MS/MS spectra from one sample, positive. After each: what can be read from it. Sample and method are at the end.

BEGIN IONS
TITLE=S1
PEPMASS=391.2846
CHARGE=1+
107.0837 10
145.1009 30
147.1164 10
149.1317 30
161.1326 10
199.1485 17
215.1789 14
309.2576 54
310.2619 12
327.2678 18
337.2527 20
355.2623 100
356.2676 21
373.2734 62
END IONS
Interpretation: C24H38O4, seen as [M+H]+. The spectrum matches 12-Ketolithocholic acid, CC(CCC(=O)O)C1CCC2C3CCC4CC(O)CCC4(C)C3CC(=O)C12C (MSI level 2). Observed at 213 s.
Peak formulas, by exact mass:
- m/z 145.1009 C11H13+
- m/z 147.1164 C11H15+
- m/z 149.1317 C11H17+
- m/z 161.1326 C12H17+
- m/z 199.1485 C15H19+ (loss of C9H20O4)
- m/z 215.1789 C16H23+ (loss of C8H16O4)
- m/z 309.2576 C23H33+ (loss of CH6O4)
- m/z 327.2678 C23H35O+ (loss of CH2O2 + H2O)
- m/z 337.2527 C24H33O+ (loss of 3 H2O)
- m/z 355.2623 C24H35O2+ (loss of 2 H2O)
- m/z 373.2734 C24H37O3+ (loss of H2O)

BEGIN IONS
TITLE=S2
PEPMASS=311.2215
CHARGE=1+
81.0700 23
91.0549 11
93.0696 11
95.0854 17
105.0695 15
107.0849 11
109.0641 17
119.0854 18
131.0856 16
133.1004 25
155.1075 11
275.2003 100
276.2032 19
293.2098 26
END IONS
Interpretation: The ion is C18H31O4+. Likely class: Fatty Acyls. Observed at 213 s.
Peak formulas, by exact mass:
- m/z 81.0700 C6H9+
- m/z 91.0549 C7H7+
- m/z 93.0696 C7H9+
- m/z 95.0854 C7H11+
- m/z 105.0695 C8H9+
- m/z 107.0849 C8H11+
- m/z 109.0641 C7H9O+
- m/z 119.0854 C9H11+ (loss of C9H20O4)
- m/z 131.0856 C10H11+ (loss of C8H20O4)
- m/z 133.1004 C10H13+ (loss of C8H18O4)
- m/z 275.2003 C18H27O2+ (loss of 2 H2O)
- m/z 293.2098 C18H29O3+ (loss of H2O)

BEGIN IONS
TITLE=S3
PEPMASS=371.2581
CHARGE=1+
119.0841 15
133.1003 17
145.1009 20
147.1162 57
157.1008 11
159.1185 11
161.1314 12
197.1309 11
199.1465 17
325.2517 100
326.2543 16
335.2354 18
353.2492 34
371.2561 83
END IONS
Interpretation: The ion is C24H35O3+. Likely class: Steroids and steroid derivatives. Observed at 217 s.
Peak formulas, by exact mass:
- m/z 133.1003 C10H13+
- m/z 145.1009 C11H13+
- m/z 147.1162 C11H15+
- m/z 157.1008 C12H13+
- m/z 161.1314 C12H17+
- m/z 325.2517 C23H33O+ (loss of CH2O2)
- m/z 335.2354 C24H31O+ (loss of 2 H2O)
- m/z 371.2561 precursor
Candidates, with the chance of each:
- 3,12-Diketocholanic acid, CC(CCC(=O)O)C1CCC2C3CCC4CC(=O)CCC4(C)C3CC(=O)C12C as [M+H-H2O]+, p=0.38
- 3-alpha-7-beta-12-keto, CC(CCC(=O)O)C1CCC2C3C(O)CC4CC(O)CCC4(C)C3CC(=O)C12C as [M+H-2H2O]+, p=0.03
- something else, p=0.59

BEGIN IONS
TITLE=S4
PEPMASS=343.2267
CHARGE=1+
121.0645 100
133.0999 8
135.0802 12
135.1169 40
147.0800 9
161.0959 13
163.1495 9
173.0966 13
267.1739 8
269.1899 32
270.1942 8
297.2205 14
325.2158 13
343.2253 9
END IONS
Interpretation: C22H31O3+; most likely C22H30O3 as [M+H]+. No structure assigned. Likely class: Steroids and steroid derivatives. Observed at 218 s.
Peak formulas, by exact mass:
- m/z 121.0645 C8H9O+
- m/z 135.0802 C9H11O+
- m/z 135.1169 C10H15+
- m/z 147.0800 C10H11O+ (loss of C12H20O2)
- m/z 161.0959 C11H13O+ (loss of C11H18O2)
- m/z 173.0966 C12H13O+ (loss of C10H18O2)
- m/z 267.1739 C19H23O+ (loss of C3H8O2)
- m/z 269.1899 C19H25O+ (loss of C3H6O2)
- m/z 297.2205 C21H29O+ (loss of CH2O2)
- m/z 325.2158 C22H29O2+ (loss of H2O)
- m/z 343.2253 precursor
Candidates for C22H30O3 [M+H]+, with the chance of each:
- 3-oxo-23,24-bisnorchola-1,4-dien-22-oate, CC(C(=O)O)C1CCC2C3CCC4=CC(=O)C=CC4(C)C3CCC12C, p=0.34
- something else, p=0.66

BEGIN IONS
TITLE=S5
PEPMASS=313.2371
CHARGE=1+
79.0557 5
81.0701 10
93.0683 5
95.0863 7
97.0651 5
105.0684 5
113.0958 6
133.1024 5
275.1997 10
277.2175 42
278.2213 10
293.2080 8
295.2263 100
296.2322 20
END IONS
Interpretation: The ion is C18H33O4+. Another ion of the same compound would help confirm this. Observed at 219 s.
Peak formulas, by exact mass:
- m/z 81.0701 C6H9+
- m/z 95.0863 C7H11+
- m/z 97.0651 C6H9O+
- m/z 113.0958 C7H13O+
- m/z 295.2263 C18H31O3+ (loss of H2O)

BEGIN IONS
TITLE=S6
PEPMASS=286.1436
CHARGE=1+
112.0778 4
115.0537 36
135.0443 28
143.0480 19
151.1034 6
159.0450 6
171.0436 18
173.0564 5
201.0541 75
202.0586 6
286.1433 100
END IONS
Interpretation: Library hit: Piperine; C17H19NO3; [M+H]+; O=C(C=CC=Cc1ccc2c(c1)OCO2)N1CCCCC1. Compound class: Alkaloids and derivatives. Observed at 219 s.
Peak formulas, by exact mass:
- m/z 115.0537 C9H7+ (loss of C8H13NO3)
- m/z 135.0443 C8H7O2+ (loss of C9H13NO)
- m/z 143.0480 C10H7O+ (loss of C7H13NO2)
- m/z 171.0436 C11H7O2+ (loss of C6H13NO)
- m/z 201.0541 C12H9O3+ (loss of C5H11N)
- m/z 286.1433 precursor

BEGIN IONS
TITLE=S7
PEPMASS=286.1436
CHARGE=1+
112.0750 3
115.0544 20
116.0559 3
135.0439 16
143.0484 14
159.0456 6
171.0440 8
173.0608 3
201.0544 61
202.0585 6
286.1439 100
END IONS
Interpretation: Level 2: Piperine | C17H19NO3 | [M+H]+ | O=C(C=CC=Cc1ccc2c(c1)OCO2)N1CCCCC1. (Alkaloids and derivatives). Observed at 220 s.
Peak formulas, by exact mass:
- m/z 112.0750 C6H10NO+ (loss of C11H10O2)
- m/z 115.0544 C9H7+ (loss of C8H13NO3)
- m/z 135.0439 C8H7O2+ (loss of C9H13NO)
- m/z 143.0484 C10H7O+ (loss of C7H13NO2)
- m/z 171.0440 C11H7O2+ (loss of C6H13NO)
- m/z 201.0544 C12H9O3+ (loss of C5H11N)
- m/z 286.1439 precursor

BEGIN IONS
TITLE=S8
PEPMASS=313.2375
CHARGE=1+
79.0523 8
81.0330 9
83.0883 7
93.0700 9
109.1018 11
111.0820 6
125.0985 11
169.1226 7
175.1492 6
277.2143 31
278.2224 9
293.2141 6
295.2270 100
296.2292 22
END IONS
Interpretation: The ion is C18H33O4+. Another ion of the same compound would help confirm this. Observed at 221 s.
Peak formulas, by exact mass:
- m/z 81.0330 C5H5O+
- m/z 93.0700 C7H9+
- m/z 109.1018 C8H13+
- m/z 169.1226 C10H17O2+ (loss of C8H16O2)
- m/z 277.2143 C18H29O2+ (loss of 2 H2O)
- m/z 295.2270 C18H31O3+ (loss of H2O)

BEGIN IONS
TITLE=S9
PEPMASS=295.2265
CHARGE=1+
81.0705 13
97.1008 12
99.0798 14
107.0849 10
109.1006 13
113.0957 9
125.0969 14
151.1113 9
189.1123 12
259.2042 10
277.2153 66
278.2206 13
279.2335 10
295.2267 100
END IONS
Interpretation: The ion is C18H31O3+. Observed at 222 s.
Peak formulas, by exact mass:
- m/z 81.0705 C6H9+
- m/z 97.1008 C7H13+ (loss of C11H18O3)
- m/z 99.0798 C6H11O+ (loss of C12H20O2)
- m/z 107.0849 C8H11+ (loss of C10H20O3)
- m/z 109.1006 C8H13+ (loss of C10H18O3)
- m/z 113.0957 C7H13O+ (loss of C11H18O2)
- m/z 151.1113 C10H15O+ (loss of C8H16O2)
- m/z 259.2042 C18H27O+ (loss of 2 H2O)
- m/z 277.2153 C18H29O2+ (loss of H2O)
- m/z 295.2267 precursor

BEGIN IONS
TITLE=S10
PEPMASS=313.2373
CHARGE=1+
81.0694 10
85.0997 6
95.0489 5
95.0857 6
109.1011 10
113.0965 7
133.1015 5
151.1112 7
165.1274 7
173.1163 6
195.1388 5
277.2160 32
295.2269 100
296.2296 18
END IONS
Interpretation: C18H33O4+; most likely C18H32O4 as [M+H]+. No structure assigned. Observed at 222 s.
Peak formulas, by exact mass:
- m/z 81.0694 C6H9+
- m/z 95.0489 C6H7O+
- m/z 95.0857 C7H11+
- m/z 109.1011 C8H13+
- m/z 113.0965 C7H13O+
- m/z 133.1015 C10H13+ (loss of C8H20O4)
- m/z 151.1112 C10H15O+ (loss of C8H18O3)
- m/z 165.1274 C11H17O+ (loss of C7H16O3)
- m/z 173.1163 C9H17O3+ (loss of C9H16O)
- m/z 277.2160 C18H29O2+ (loss of 2 H2O)
- m/z 295.2269 C18H31O3+ (loss of H2O)

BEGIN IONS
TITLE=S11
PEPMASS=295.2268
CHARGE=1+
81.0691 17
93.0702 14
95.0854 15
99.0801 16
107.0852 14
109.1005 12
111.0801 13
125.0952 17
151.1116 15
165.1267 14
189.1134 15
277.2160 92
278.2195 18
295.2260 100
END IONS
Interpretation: The ion is C18H31O3+. Observed at 223 s.
Peak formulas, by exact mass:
- m/z 81.0691 C6H9+
- m/z 93.0702 C7H9+
- m/z 95.0854 C7H11+
- m/z 99.0801 C6H11O+ (loss of C12H20O2)
- m/z 107.0852 C8H11+ (loss of C10H20O3)
- m/z 109.1005 C8H13+ (loss of C10H18O3)
- m/z 111.0801 C7H11O+ (loss of C11H20O2)
- m/z 125.0952 C8H13O+ (loss of C10H18O2)
- m/z 151.1116 C10H15O+ (loss of C8H16O2)
- m/z 165.1267 C11H17O+ (loss of C7H14O2)
- m/z 277.2160 C18H29O2+ (loss of H2O)
- m/z 295.2260 precursor

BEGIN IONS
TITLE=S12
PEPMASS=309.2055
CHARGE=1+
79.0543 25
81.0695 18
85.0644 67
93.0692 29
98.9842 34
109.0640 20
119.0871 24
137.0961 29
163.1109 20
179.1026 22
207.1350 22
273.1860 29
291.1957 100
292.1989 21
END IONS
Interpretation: The ion is C18H29O4+. Observed at 225 s.
Peak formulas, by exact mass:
- m/z 79.0543 C6H7+
- m/z 81.0695 C6H9+
- m/z 85.0644 C5H9O+
- m/z 93.0692 C7H9+
- m/z 109.0640 C7H9O+
- m/z 137.0961 C9H13O+ (loss of C9H16O3)
- m/z 163.1109 C11H15O+ (loss of C7H14O3)
- m/z 291.1957 C18H27O3+ (loss of H2O)

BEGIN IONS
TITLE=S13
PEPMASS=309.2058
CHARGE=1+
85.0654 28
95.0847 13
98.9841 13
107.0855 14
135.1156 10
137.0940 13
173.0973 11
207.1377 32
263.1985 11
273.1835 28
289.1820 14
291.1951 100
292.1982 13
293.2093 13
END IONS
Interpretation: The ion is C18H29O4+. Observed at 225 s.
Peak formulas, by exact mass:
- m/z 85.0654 C5H9O+
- m/z 95.0847 C7H11+
- m/z 107.0855 C8H11+
- m/z 135.1156 C10H15+ (loss of C8H14O4)
- m/z 207.1377 C13H19O2+ (loss of C5H10O2)
- m/z 273.1835 C18H25O2+ (loss of 2 H2O)
- m/z 291.1951 C18H27O3+ (loss of H2O)

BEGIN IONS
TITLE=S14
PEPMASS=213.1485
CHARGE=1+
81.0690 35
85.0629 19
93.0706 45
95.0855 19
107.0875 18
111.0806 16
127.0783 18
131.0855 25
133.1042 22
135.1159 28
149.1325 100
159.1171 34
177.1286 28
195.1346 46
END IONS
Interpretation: The ion is C12H21O3+. Another ion of the same compound would help confirm this. Observed at 228 s.
Peak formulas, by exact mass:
- m/z 81.0690 C6H9+ (loss of C6H12O3)
- m/z 93.0706 C7H9+ (loss of C5H12O3)
- m/z 95.0855 C7H11+ (loss of C5H10O3)
- m/z 111.0806 C7H11O+ (loss of C5H10O2)
- m/z 131.0855 C10H11+ (loss of C2H10O3)
- m/z 135.1159 C10H15+ (loss of C2H6O3)
- m/z 149.1325 C11H17+ (loss of CH2O2 + H2O)
- m/z 159.1171 C12H15+ (loss of 3 H2O)

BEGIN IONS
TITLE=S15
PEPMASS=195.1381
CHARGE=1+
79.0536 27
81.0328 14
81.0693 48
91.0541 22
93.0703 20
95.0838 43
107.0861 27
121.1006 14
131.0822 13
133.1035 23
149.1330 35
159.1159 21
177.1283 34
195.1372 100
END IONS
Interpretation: The ion is C12H19O2+. Observed at 229 s.
Peak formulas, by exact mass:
- m/z 79.0536 C6H7+ (loss of C6H12O2)
- m/z 81.0328 C5H5O+ (loss of C7H14O)
- m/z 81.0693 C6H9+ (loss of C6H10O2)
- m/z 91.0541 C7H7+ (loss of C5H12O2)
- m/z 93.0703 C7H9+ (loss of C5H10O2)
- m/z 107.0861 C8H11+ (loss of C4H8O2)
- m/z 121.1006 C9H13+ (loss of C3H6O2)
- m/z 149.1330 C11H17+ (loss of CH2O2)
- m/z 159.1159 C12H15+ (loss of 2 H2O)
- m/z 195.1372 precursor

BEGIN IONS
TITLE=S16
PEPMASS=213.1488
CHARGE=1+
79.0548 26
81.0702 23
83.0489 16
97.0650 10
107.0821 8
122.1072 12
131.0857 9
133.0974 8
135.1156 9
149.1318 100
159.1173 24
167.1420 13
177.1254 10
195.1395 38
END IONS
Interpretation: The ion is C12H21O3+. Another ion of the same compound would help confirm this. Observed at 230 s.
Peak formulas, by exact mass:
- m/z 79.0548 C6H7+ (loss of C6H14O3)
- m/z 81.0702 C6H9+ (loss of C6H12O3)
- m/z 83.0489 C5H7O+ (loss of C7H14O2)
- m/z 97.0650 C6H9O+ (loss of C6H12O2)
- m/z 131.0857 C10H11+ (loss of C2H10O3)
- m/z 135.1156 C10H15+ (loss of C2H6O3)
- m/z 149.1318 C11H17+ (loss of CH2O2 + H2O)
- m/z 159.1173 C12H15+ (loss of 3 H2O)
- m/z 167.1420 C11H19O+ (loss of CH2O2)

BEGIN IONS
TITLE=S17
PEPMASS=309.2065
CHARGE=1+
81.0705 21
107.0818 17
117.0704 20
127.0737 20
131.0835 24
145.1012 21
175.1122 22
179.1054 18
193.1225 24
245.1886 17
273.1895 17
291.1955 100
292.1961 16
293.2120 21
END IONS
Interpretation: The ion is C18H29O4+. Observed at 230 s.
Peak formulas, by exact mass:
- m/z 81.0705 C6H9+
- m/z 117.0704 C9H9+ (loss of C9H20O4)
- m/z 145.1012 C11H13+ (loss of C7H16O4)
- m/z 175.1122 C12H15O+ (loss of C6H14O3)
- m/z 179.1054 C11H15O2+ (loss of C7H14O2)
- m/z 193.1225 C12H17O2+ (loss of C6H12O2)
- m/z 245.1886 C17H25O+ (loss of CH2O2 + H2O)
- m/z 291.1955 C18H27O3+ (loss of H2O)
Candidates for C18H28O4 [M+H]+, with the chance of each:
- CCC=CCC1=C(CCCCCCCC(=O)O)CC(O)C1=O, p=0.07
- 16-B1-PhytoP (LMFA02030004), CCC(O)C=CC1=C(CCCCCCCC(=O)O)C(=O)CC1, p=0.05
- something else, p=0.88

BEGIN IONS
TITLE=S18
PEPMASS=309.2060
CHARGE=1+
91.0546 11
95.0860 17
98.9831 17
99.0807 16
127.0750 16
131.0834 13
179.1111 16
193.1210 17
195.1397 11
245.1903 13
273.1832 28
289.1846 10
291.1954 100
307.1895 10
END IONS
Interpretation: The ion is C18H29O4+. Observed at 231 s.
Peak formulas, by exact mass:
- m/z 91.0546 C7H7+
- m/z 95.0860 C7H11+
- m/z 99.0807 C6H11O+
- m/z 127.0750 C7H11O2+ (loss of C11H18O2)
- m/z 193.1210 C12H17O2+ (loss of C6H12O2)
- m/z 245.1903 C17H25O+ (loss of CH2O2 + H2O)
- m/z 273.1832 C18H25O2+ (loss of 2 H2O)
- m/z 291.1954 C18H27O3+ (loss of H2O)

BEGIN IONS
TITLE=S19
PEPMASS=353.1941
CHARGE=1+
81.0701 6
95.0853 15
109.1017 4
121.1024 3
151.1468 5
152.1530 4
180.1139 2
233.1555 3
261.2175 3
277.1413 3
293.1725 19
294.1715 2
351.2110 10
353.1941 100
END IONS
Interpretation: C17H30NaO6+; most likely C17H30O6 as [M+Na]+. No structure assigned. Observed at 232 s.
Peak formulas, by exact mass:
- m/z 81.0701 C6H9+
- m/z 95.0853 C7H11+
- m/z 109.1017 C8H13+
- m/z 277.1413 C14H22NaO4+ (loss of C3H8O2)
- m/z 293.1725 C15H26NaO4+ (loss of C2H4O2)
- m/z 353.1941 precursor
Candidates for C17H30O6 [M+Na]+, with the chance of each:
- (3,7-diacetyloxy-2,8-dimethylnonan-5-yl) acetate, CC(=O)OC(CC(OC(C)=O)C(C)C)CC(OC(C)=O)C(C)C, p=0.11
- 2,2-bis(acetyloxymethyl)nonyl acetate, CCCCCCCC(COC(C)=O)(COC(C)=O)COC(C)=O, p=0.11
- something else, p=0.78

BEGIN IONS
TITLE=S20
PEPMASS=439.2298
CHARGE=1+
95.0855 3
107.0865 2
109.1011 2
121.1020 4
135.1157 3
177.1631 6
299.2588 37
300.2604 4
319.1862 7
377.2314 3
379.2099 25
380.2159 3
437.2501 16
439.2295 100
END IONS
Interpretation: C21H36NaO8+; most likely C21H36O8 as [M+Na]+. No structure assigned. Observed at 234 s.
Peak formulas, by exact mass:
- m/z 95.0855 C7H11+
- m/z 109.1011 C8H13+
- m/z 135.1157 C10H15+
- m/z 177.1631 C13H21+
- m/z 299.2588 C18H35O3+ (loss of C3HNaO5)
- m/z 319.1862 C17H28NaO4+ (loss of C4H8O4)
- m/z 439.2295 precursor

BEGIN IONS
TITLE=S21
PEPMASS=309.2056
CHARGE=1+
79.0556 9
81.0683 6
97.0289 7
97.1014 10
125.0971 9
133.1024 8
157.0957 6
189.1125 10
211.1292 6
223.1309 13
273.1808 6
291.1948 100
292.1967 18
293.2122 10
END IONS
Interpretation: The ion is C18H29O4+. Observed at 234 s.
Peak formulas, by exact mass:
- m/z 97.0289 C5H5O2+
- m/z 97.1014 C7H13+
- m/z 189.1125 C9H17O4+ (loss of C9H12)
- m/z 291.1948 C18H27O3+ (loss of H2O)

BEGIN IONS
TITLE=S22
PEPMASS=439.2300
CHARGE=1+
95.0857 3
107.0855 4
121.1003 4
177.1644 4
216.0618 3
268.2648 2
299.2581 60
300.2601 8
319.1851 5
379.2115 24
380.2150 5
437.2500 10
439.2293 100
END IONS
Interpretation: C21H36NaO8+; most likely C21H36O8 as [M+Na]+. No structure assigned. Observed at 235 s.
Peak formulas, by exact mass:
- m/z 95.0857 C7H11+
- m/z 107.0855 C8H11+
- m/z 121.1003 C9H13+
- m/z 299.2581 C18H35O3+ (loss of C3HNaO5)
- m/z 379.2115 C21H31O6+ (loss of H5NaO2)
- m/z 439.2293 precursor

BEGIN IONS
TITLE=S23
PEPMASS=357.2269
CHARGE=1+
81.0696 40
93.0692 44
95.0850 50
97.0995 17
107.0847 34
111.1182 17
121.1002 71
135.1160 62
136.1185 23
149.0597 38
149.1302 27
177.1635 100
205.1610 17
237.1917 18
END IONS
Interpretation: C19H33O6+; most likely C19H32O6 as [M+H]+. No structure assigned. Observed at 237 s.
Peak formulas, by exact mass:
- m/z 81.0696 C6H9+
- m/z 93.0692 C7H9+
- m/z 95.0850 C7H11+
- m/z 107.0847 C8H11+
- m/z 121.1002 C9H13+
- m/z 135.1160 C10H15+
- m/z 149.0597 C9H9O2+
- m/z 177.1635 C13H21+ (loss of C6H12O6)

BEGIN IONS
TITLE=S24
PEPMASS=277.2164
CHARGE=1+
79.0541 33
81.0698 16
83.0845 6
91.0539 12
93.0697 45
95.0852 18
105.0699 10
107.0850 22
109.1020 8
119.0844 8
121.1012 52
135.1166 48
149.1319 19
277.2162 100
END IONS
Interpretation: The ion is C18H29O2+. Observed at 245 s.
Peak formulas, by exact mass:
- m/z 79.0541 C6H7+ (loss of C12H22O2)
- m/z 81.0698 C6H9+ (loss of C12H20O2)
- m/z 83.0845 C6H11+ (loss of C12H18O2)
- m/z 91.0539 C7H7+ (loss of C11H22O2)
- m/z 93.0697 C7H9+ (loss of C11H20O2)
- m/z 95.0852 C7H11+ (loss of C11H18O2)
- m/z 105.0699 C8H9+ (loss of C10H20O2)
- m/z 107.0850 C8H11+ (loss of C10H18O2)
- m/z 119.0844 C9H11+ (loss of C9H18O2)
- m/z 121.1012 C9H13+ (loss of C9H16O2)
- m/z 135.1166 C10H15+ (loss of C8H14O2)
- m/z 149.1319 C11H17+ (loss of C7H12O2)
- m/z 277.2162 precursor

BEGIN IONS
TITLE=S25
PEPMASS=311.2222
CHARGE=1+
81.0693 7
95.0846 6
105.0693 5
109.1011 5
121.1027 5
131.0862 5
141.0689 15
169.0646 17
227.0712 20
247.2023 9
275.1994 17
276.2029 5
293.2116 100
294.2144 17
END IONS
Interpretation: The ion is C18H31O4+. Observed at 245 s.
Peak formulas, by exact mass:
- m/z 81.0693 C6H9+
- m/z 95.0846 C7H11+
- m/z 105.0693 C8H9+
- m/z 109.1011 C8H13+
- m/z 131.0862 C10H11+ (loss of C8H20O4)
- m/z 141.0689 C11H9+ (loss of C7H22O4)
- m/z 275.1994 C18H27O2+ (loss of 2 H2O)
- m/z 293.2116 C18H29O3+ (loss of H2O)

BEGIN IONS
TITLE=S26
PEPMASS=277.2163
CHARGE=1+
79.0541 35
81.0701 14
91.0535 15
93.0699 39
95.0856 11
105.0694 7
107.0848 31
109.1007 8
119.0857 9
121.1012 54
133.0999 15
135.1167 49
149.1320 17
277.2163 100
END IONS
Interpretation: The ion is C18H29O2+. Observed at 246 s.
Peak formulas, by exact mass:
- m/z 79.0541 C6H7+ (loss of C12H22O2)
- m/z 81.0701 C6H9+ (loss of C12H20O2)
- m/z 91.0535 C7H7+ (loss of C11H22O2)
- m/z 93.0699 C7H9+ (loss of C11H20O2)
- m/z 95.0856 C7H11+ (loss of C11H18O2)
- m/z 105.0694 C8H9+ (loss of C10H20O2)
- m/z 107.0848 C8H11+ (loss of C10H18O2)
- m/z 109.1007 C8H13+ (loss of C10H16O2)
- m/z 119.0857 C9H11+ (loss of C9H18O2)
- m/z 121.1012 C9H13+ (loss of C9H16O2)
- m/z 133.0999 C10H13+ (loss of C8H16O2)
- m/z 135.1167 C10H15+ (loss of C8H14O2)
- m/z 149.1320 C11H17+ (loss of C7H12O2)
- m/z 277.2163 precursor

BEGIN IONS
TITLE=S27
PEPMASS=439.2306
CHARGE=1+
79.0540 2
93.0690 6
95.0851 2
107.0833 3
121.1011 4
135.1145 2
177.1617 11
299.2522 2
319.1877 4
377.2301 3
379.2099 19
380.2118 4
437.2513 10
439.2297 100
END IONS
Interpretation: C21H36NaO8+; most likely C21H36O8 as [M+Na]+. No structure assigned. Likely class: Carboxylic acids and derivatives. Observed at 248 s.
Peak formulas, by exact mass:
- m/z 79.0540 C6H7+
- m/z 93.0690 C7H9+
- m/z 95.0851 C7H11+
- m/z 121.1011 C9H13+
- m/z 319.1877 C17H28NaO4+ (loss of C4H8O4)
- m/z 377.2301 C20H34NaO5+ (loss of CH2O3)
- m/z 439.2297 precursor

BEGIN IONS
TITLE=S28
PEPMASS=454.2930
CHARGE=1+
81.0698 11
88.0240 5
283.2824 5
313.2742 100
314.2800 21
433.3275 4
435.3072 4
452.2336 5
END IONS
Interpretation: Level 3: LPE 16:0 | C21H44NO7P | [M+H]+. Observed at 252 s.
Peak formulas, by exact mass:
- m/z 81.0698 C6H9+
- m/z 313.2742 C19H37O3+ (loss of C2H8NO4P)

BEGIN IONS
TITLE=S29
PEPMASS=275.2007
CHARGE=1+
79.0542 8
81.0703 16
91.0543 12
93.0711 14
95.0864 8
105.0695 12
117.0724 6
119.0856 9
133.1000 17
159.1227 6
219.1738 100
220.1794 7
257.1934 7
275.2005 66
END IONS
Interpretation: The ion is C18H27O2+. Observed at 255 s.
Peak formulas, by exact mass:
- m/z 79.0542 C6H7+ (loss of C12H20O2)
- m/z 81.0703 C6H9+ (loss of C12H18O2)
- m/z 91.0543 C7H7+ (loss of C11H20O2)
- m/z 105.0695 C8H9+ (loss of C10H18O2)
- m/z 119.0856 C9H11+ (loss of C9H16O2)
- m/z 133.1000 C10H13+ (loss of C8H14O2)
- m/z 219.1738 C15H23O+ (loss of C3H4O)
- m/z 275.2005 precursor

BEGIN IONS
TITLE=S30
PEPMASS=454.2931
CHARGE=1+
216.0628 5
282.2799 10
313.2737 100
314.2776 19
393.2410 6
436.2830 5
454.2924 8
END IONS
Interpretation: Lipid: LPE 16:0 (C21H44NO7P, [M+H]+). Observed at 256 s.
Peak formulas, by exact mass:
- m/z 216.0628 C5H15NO6P+
- m/z 313.2737 C19H37O3+ (loss of C2H8NO4P)
- m/z 436.2830 C21H43NO6P+ (loss of H2O)
- m/z 454.2924 precursor

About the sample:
Organism or sample type: Homo sapiens
MS platform: maXis
Extract: 90% ethanol
Method: RP C18 LC-MS/MS positive, maXis qTOF
Material: feces (swab extract)
Data set: AMG 500 antibiotics 09222016
Tags: Fecal, American Gut, antibiotic
